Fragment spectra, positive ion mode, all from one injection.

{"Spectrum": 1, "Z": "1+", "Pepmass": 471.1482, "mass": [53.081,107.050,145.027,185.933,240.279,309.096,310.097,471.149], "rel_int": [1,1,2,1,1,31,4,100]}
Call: Likely formula C19H28O12 ([M+Na]+, ion C19H28NaO12+). Class: Organooxygen compounds. Retention time: 204 s.
Fragment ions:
- 107.050 C7H7O+
- 145.027 C7H6NaO2+
- 309.096 C13H18NaO7+
- 471.149 C19H28NaO12+ (precursor)

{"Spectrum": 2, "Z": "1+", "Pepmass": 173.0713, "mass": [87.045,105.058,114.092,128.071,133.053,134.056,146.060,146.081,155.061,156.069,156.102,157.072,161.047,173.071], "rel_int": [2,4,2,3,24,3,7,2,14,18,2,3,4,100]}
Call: Likely formula C10H8N2O ([M+H]+, ion C10H9N2O+). Retention time: 209 s.
Fragment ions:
- 105.058 C7H7N+•
- 133.053 C8H7NO+•
- 146.060 C9H8NO+ loss of HCN
- 155.061 C10H7N2+ loss of H2O
- 156.069 C10H8N2+•
- 173.071 C10H9N2O+ (precursor)

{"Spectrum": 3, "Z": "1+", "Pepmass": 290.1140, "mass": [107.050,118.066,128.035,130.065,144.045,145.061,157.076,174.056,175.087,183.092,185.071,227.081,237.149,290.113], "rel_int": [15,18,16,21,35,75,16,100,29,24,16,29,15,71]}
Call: Likely formula C14H15N3O4 ([M+H]+, ion C14H16N3O4+). Class: Carboxylic acids and derivatives. Retention time: 219 s.
Fragment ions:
- 107.050 C7H7O+
- 118.066 C8H8N+
- 128.035 C5H6NO3+
- 130.065 C9H8N+
- 144.045 C9H6NO+
- 145.061 C5H9N2O3+
- 157.076 C10H9N2+
- 174.056 C10H8NO2+
- 175.087 C10H11N2O+
- 183.092 C12H11N2+
- 185.071 C11H9N2O+
- 290.113 C14H16N3O4+ (precursor)

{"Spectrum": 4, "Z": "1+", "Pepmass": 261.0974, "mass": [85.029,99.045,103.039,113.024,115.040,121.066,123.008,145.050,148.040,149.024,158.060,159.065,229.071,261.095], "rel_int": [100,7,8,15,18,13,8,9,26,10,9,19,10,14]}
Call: The ion is C11H17O7+. Retention time: 224 s.
Fragment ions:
- 85.029 C4H5O2+
- 99.045 C5H7O2+
- 103.039 C4H7O3+
- 113.024 C5H5O3+
- 115.040 C5H7O3+
- 121.066 C8H9O+
- 145.050 C6H9O4+
- 149.024 C8H5O3+
- 159.065 C7H11O4+
- 229.071 C10H13O6+ loss of CH4O
- 261.095 C11H17O7+ (precursor)

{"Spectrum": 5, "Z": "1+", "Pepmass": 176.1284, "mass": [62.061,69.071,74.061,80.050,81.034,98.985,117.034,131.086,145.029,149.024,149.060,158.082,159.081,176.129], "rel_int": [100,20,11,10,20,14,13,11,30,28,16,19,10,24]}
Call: Likely formula C8H17NO3 ([M+H]+, ion C8H18NO3+). Retention time: 228 s.
Fragment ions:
- 62.061 C2H8NO+
- 69.071 C5H9+
- 74.061 C3H8NO+
- 80.050 C5H6N+ loss of C3H12O3
- 81.034 C5H5O+ loss of C3H13NO2
- 176.129 C8H18NO3+ (precursor)

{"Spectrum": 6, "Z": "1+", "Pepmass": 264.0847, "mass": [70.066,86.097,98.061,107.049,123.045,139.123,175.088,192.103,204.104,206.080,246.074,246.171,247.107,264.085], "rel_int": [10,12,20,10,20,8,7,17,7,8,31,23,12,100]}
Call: The ion is C11H15NNaO5+. Another ion of the same compound would help confirm this. Retention time: 229 s.
Fragment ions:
- 70.066 C4H8N+
- 86.097 C5H12N+
- 98.061 C5H8NO+
- 107.049 C7H7O+
- 123.045 C7H7O2+
- 206.080 C9H13NNaO3+ loss of C2H2O2
- 246.074 C11H13NNaO4+ loss of H2O
- 264.085 C11H15NNaO5+ (precursor)

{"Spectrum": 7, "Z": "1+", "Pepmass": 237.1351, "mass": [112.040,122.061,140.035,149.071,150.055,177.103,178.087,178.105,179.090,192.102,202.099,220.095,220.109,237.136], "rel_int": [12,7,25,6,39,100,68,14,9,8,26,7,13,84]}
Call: The ion is C11H17N4O2+. Retention time: 234 s.
Fragment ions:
- 112.040 C5H6NO2+
- 122.061 C7H8NO+
- 149.071 C8H9N2O+ loss of C3H8N2O
- 150.055 C8H8NO2+ loss of C3H9N3
- 177.103 C10H13N2O+ loss of CH4N2O
- 178.087 C10H12NO2+ loss of CH5N3
- 202.099 C11H12N3O+ loss of H2O + NH3
- 220.109 C11H14N3O2+ loss of NH3
- 237.136 C11H17N4O2+ (precursor)

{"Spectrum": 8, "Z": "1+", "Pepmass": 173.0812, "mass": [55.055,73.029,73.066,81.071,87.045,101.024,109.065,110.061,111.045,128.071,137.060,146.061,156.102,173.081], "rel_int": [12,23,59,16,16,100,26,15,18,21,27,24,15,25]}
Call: The ion is C8H13O4+. Retention time: 238 s.
Fragment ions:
- 55.055 C4H7+
- 73.029 C3H5O2+
- 73.066 C4H9O+
- 81.071 C6H9+ loss of C2H4O4
- 87.045 C4H7O2+ loss of C4H6O2
- 101.024 C4H5O3+ loss of C4H8O
- 109.065 C7H9O+ loss of CH2O2 + H2O
- 111.045 C6H7O2+ loss of C2H6O2
- 137.060 C8H9O2+ loss of 2 H2O
- 173.081 C8H13O4+ (precursor)

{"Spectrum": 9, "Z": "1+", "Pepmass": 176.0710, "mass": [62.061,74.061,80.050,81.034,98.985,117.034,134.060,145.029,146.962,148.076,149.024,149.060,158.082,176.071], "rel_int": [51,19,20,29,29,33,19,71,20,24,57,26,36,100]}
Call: The ion is C10H10NO2+. Retention time: 239 s.
Fragment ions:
- 80.050 C5H6N+ loss of C5H4O2
- 81.034 C5H5O+ loss of C5H5NO
- 117.034 C8H5O+ loss of C2H5NO
- 134.060 C8H8NO+ loss of C2H2O
- 145.029 C9H5O2+ loss of CH5N
- 148.076 C9H10NO+ loss of CO
- 149.060 C9H9O2+ loss of HCN
- 176.071 C10H10NO2+ (precursor)

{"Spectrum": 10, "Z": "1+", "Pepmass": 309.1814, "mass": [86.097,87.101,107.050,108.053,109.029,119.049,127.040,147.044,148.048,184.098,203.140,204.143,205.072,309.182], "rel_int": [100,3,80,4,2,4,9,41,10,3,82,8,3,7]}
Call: Likely formula C16H24N2O4 ([M+H]+, ion C16H25N2O4+). Class: Carboxylic acids and derivatives. Retention time: 243 s.
Fragment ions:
- 86.097 C5H12N+
- 107.050 C7H7O+
- 127.040 C6H7O3+
- 147.044 C9H7O2+
- 203.140 C9H19N2O3+
- 309.182 C16H25N2O4+ (precursor)

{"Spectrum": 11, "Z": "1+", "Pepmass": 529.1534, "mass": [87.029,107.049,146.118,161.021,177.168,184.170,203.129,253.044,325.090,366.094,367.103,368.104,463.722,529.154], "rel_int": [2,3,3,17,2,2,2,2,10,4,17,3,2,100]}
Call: Likely formula C21H30O14 ([M+Na]+, ion C21H30NaO14+). Class: Organooxygen compounds. Retention time: 249 s.
Fragment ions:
- 107.049 C7H7O+
- 161.021 C7H6NaO3+
- 203.129 C10H19O4+
- 325.090 C13H18NaO8+
- 366.094 C15H19NaO9+•
- 367.103 C15H20NaO9+
- 529.154 C21H30NaO14+ (precursor)

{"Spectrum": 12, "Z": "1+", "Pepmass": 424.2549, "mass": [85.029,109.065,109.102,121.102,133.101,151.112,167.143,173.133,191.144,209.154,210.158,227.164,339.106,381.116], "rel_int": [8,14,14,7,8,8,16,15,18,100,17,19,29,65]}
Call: Likely formula C19H34O9 ([M+NH4]+, ion C19H38NO9+). Retention time: 254 s.
Fragment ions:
- 85.029 C4H5O2+
- 109.065 C7H9O+
- 109.102 C8H13+
- 121.102 C9H13+
- 133.101 C10H13+
- 151.112 C10H15O+
- 167.143 C11H19O+
- 173.133 C13H17+
- 191.144 C13H19O+
- 209.154 C13H21O2+

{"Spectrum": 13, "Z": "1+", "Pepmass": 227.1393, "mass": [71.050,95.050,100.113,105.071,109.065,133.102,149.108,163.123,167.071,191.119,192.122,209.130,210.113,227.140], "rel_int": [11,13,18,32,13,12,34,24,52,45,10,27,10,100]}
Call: Likely formula C11H18N2O3 ([M+H]+, ion C11H19N2O3+). Retention time: 255 s.
Fragment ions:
- 71.050 C4H7O+
- 95.050 C6H7O+
- 100.113 C6H14N+
- 105.071 C8H9+
- 109.065 C7H9O+
- 133.102 C10H13+ loss of CH6N2O3
- 149.108 C9H13N2+ loss of C2H6O3
- 163.123 C10H15N2+ loss of CH2O2 + H2O
- 167.071 C9H11O3+ loss of C2H8N2
- 191.119 C11H15N2O+ loss of 2 H2O
- 209.130 C11H17N2O2+ loss of H2O
- 210.113 C11H16NO3+ loss of NH3
- 227.140 C11H19N2O3+ (precursor)

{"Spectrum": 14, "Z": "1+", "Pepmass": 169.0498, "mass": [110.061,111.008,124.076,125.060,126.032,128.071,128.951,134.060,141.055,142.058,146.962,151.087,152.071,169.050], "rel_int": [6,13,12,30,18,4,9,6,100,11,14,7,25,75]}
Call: Likely formula C8H8O4 ([M+H]+, ion C8H9O4+). Retention time: 258 s.
Fragment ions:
- 111.008 C5H3O3+ loss of C3H6O
- 125.060 C7H9O2+ loss of CO2
- 126.032 C6H6O3+•
- 141.055 C7H9O3+ loss of CO
- 169.050 C8H9O4+ (precursor)

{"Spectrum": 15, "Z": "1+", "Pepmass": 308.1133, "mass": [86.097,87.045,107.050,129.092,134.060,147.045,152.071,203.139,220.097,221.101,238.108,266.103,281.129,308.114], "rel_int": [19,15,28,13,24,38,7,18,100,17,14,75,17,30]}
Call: The ion is C15H18NO6+. Retention time: 263 s.
Fragment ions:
- 86.097 C5H12N+
- 87.045 C4H7O2+
- 107.050 C7H7O+
- 129.092 C7H13O2+
- 134.060 C8H8NO+
- 147.045 C9H7O2+
- 152.071 C8H10NO2+
- 220.097 C12H14NO3+ loss of C3H4O3
- 238.108 C12H16NO4+ loss of C3H2O2
- 266.103 C13H16NO5+ loss of C2H2O
- 308.114 C15H18NO6+ (precursor)

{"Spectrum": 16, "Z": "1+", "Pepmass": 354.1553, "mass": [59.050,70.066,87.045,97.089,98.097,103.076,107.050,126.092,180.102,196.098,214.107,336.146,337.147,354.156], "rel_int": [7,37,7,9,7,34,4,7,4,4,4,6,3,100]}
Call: The ion is C17H24NO7+. Retention time: 268 s.
Fragment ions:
- 59.050 C3H7O+
- 70.066 C4H8N+
- 87.045 C4H7O2+
- 98.097 C6H12N+
- 103.076 C5H11O2+
- 107.050 C7H7O+
- 126.092 C7H12NO+
- 180.102 C10H14NO2+
- 196.098 C10H14NO3+
- 336.146 C17H22NO6+ loss of H2O
- 354.156 C17H24NO7+ (precursor)

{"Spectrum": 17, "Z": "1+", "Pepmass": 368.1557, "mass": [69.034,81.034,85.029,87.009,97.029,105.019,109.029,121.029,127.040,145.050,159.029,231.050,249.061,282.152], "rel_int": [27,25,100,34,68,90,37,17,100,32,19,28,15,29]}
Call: Likely formula C14H22O10 ([M+NH4]+, ion C14H26NO10+). Retention time: 272 s.
Fragment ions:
- 69.034 C4H5O+
- 81.034 C5H5O+
- 85.029 C4H5O2+
- 87.009 C3H3O3+
- 97.029 C5H5O2+
- 105.019 C3H5O4+
- 109.029 C6H5O2+
- 121.029 C7H5O2+
- 127.040 C6H7O3+
- 145.050 C6H9O4+
- 159.029 C6H7O5+
- 249.061 C9H13O8+

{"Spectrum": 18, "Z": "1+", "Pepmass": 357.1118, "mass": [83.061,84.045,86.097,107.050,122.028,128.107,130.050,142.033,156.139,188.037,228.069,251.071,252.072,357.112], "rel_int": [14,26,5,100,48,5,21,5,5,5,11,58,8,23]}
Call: Likely formula C15H20N2O6S ([M+H]+, ion C15H21N2O6S+). Class: Carboxylic acids and derivatives. Retention time: 272 s.
Fragment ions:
- 83.061 C4H7N2+
- 84.045 C4H6NO+
- 86.097 C5H12N+
- 107.050 C7H7O+
- 122.028 C3H8NO2S+
- 128.107 C7H14NO+
- 130.050 C5H8NO3+
- 142.033 C6H8NOS+
- 156.139 C9H18NO+
- 228.069 C10H14NO3S+
- 251.071 C8H15N2O5S+
- 357.112 C15H21N2O6S+ (precursor)

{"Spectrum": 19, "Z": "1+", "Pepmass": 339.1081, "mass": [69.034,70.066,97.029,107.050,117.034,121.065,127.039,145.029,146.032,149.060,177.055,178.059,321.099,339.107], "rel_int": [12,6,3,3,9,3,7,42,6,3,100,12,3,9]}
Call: The ion is C16H19O8+. Class: Cinnamic acids and derivatives. Retention time: 274 s.
Fragment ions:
- 69.034 C4H5O+
- 117.034 C8H5O+
- 127.039 C6H7O3+
- 145.029 C9H5O2+
- 177.055 C10H9O3+
- 339.107 C16H19O8+ (precursor)

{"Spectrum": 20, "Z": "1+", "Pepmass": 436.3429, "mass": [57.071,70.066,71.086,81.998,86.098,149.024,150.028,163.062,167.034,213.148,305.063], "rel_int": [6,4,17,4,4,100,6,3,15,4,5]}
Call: Likely formula C26H42O4 ([M+NH4]+, ion C26H46NO4+). Class: Benzene and substituted derivatives. Retention time: 279 s.
Fragment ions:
- 57.071 C4H9+
- 71.086 C5H11+
- 149.024 C8H5O3+
- 167.034 C8H7O4+

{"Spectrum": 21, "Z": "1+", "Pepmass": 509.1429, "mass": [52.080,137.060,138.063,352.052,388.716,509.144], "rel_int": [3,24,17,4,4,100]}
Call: C20H21F3N8O3P+ fits the precursor and fragments; [M+H]+ of C20H20F3N8O3P. Structure not assigned. Retention time: 279 s.

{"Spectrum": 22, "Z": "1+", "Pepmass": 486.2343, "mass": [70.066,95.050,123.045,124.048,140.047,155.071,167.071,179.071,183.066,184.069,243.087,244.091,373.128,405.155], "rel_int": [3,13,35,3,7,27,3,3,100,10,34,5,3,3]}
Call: Likely formula C23H32O10 ([M+NH4]+, ion C23H36NO10+). Retention time: 293 s.
Fragment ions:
- 95.050 C6H7O+
- 123.045 C7H7O2+
- 155.071 C8H11O3+
- 183.066 C9H11O4+
- 243.087 C11H15O6+

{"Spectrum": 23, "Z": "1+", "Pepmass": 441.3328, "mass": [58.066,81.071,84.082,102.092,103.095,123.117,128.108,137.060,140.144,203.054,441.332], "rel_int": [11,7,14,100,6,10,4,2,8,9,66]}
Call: The ion is C24H45N2O5+. Class: Piperidines. Retention time: 295 s.
Fragment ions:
- 58.066 C3H8N+
- 81.071 C6H9+
- 84.082 C5H10N+
- 102.092 C5H12NO+
- 123.117 C9H15+
- 128.108 C7H14NO+
- 140.144 C9H18N+
- 441.332 C24H45N2O5+ (precursor)

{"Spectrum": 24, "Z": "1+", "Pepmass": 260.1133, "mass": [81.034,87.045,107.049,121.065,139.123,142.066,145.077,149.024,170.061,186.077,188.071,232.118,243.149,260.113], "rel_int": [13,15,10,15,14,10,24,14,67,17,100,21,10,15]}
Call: Ion formula probably C11H18NO6+. Retention time: 295 s.
Fragment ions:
- 81.034 C5H5O+
- 87.045 C4H7O2+
- 107.049 C7H7O+
- 121.065 C8H9O+
- 142.066 C10H8N+
- 149.024 C8H5O3+
- 170.061 C11H8NO+ loss of H10O5
- 186.077 C8H12NO4+ loss of C3H6O2
- 188.071 C11H10NO2+ loss of H8O4
- 260.113 C11H18NO6+ (precursor)

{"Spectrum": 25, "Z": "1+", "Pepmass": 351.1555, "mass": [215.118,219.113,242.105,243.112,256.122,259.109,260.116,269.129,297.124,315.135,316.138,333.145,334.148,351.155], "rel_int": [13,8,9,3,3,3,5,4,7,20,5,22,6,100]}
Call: The ion is C17H23N2O6+. Retention time: 298 s.
Fragment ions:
- 215.118 C13H15N2O+
- 219.113 C12H15N2O2+
- 242.105 C14H14N2O2+•
- 243.112 C11H17NO5+•
- 256.122 C15H16N2O2+•
- 259.109 C14H15N2O3+ loss of C3H8O3
- 269.129 C16H17N2O2+ loss of CH6O4
- 297.124 C17H17N2O3+ loss of 3 H2O
- 315.135 C17H19N2O4+ loss of 2 H2O
- 333.145 C17H21N2O5+ loss of H2O
- 351.155 C17H23N2O6+ (precursor)

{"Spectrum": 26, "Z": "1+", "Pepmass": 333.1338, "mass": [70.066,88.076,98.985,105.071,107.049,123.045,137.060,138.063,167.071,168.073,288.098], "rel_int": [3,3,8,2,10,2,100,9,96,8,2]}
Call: The ion is C18H21O6+. Retention time: 299 s.
Fragment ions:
- 107.049 C7H7O+
- 137.060 C8H9O2+
- 167.071 C9H11O3+

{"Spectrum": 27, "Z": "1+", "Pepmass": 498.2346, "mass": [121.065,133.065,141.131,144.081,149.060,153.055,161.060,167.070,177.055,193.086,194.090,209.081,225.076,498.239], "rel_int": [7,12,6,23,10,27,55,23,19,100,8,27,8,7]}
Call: The ion is C24H36NO10+. Retention time: 299 s.
Fragment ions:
- 121.065 C8H9O+
- 133.065 C9H9O+
- 149.060 C9H9O2+
- 153.055 C8H9O3+
- 161.060 C10H9O2+
- 167.070 C9H11O3+
- 177.055 C10H9O3+
- 193.086 C11H13O3+
- 209.081 C11H13O4+
- 498.239 C24H36NO10+ (precursor)

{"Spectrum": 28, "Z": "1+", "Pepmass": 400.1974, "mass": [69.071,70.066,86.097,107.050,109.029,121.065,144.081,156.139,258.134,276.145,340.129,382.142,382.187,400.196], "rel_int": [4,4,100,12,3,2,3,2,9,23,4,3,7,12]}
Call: The ion is C19H30NO8+. Retention time: 300 s.
Fragment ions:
- 70.066 C4H8N+
- 86.097 C5H12N+
- 107.050 C7H7O+
- 276.145 C12H22NO6+
- 382.187 C19H28NO7+ loss of H2O
- 400.196 C19H30NO8+ (precursor)

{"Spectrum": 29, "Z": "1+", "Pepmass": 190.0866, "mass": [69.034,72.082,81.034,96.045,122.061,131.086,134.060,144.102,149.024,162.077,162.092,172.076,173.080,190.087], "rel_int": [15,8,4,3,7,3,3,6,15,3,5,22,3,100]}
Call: The ion is C11H12NO2+. Retention time: 301 s.
Fragment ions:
- 69.034 C4H5O+
- 81.034 C5H5O+
- 96.045 C5H6NO+ loss of C6H6O
- 122.061 C7H8NO+ loss of C4H4O
- 131.086 C10H11+ loss of CHNO2
- 134.060 C8H8NO+ loss of C3H4O
- 162.092 C10H12NO+ loss of CO
- 172.076 C11H10NO+ loss of H2O
- 190.087 C11H12NO2+ (precursor)

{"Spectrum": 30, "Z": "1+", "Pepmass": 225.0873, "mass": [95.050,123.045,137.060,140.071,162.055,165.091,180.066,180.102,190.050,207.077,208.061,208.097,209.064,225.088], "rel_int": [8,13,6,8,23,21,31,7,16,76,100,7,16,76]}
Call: Likely formula C10H12N2O4 ([M+H]+, ion C10H13N2O4+). Retention time: 301 s.
Fragment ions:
- 95.050 C6H7O+
- 123.045 C7H7O2+
- 137.060 C8H9O2+ loss of C2H4N2O2
- 140.071 C7H10NO2+ loss of C3H3NO2
- 162.055 C9H8NO2+ loss of CH5NO2
- 180.066 C9H10NO3+ loss of CH3NO
- 190.050 C10H8NO3+ loss of H2O + NH3
- 207.077 C10H11N2O3+ loss of H2O
- 208.061 C10H10NO4+ loss of NH3
- 225.088 C10H13N2O4+ (precursor)

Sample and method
Organism: Cyrtopodium glutiniferum
MS platform: Q Exactive Plus
Preparation in this study: Orchid extracts analysed on a Q Exactive Plus mass spectrometer.
Dataset: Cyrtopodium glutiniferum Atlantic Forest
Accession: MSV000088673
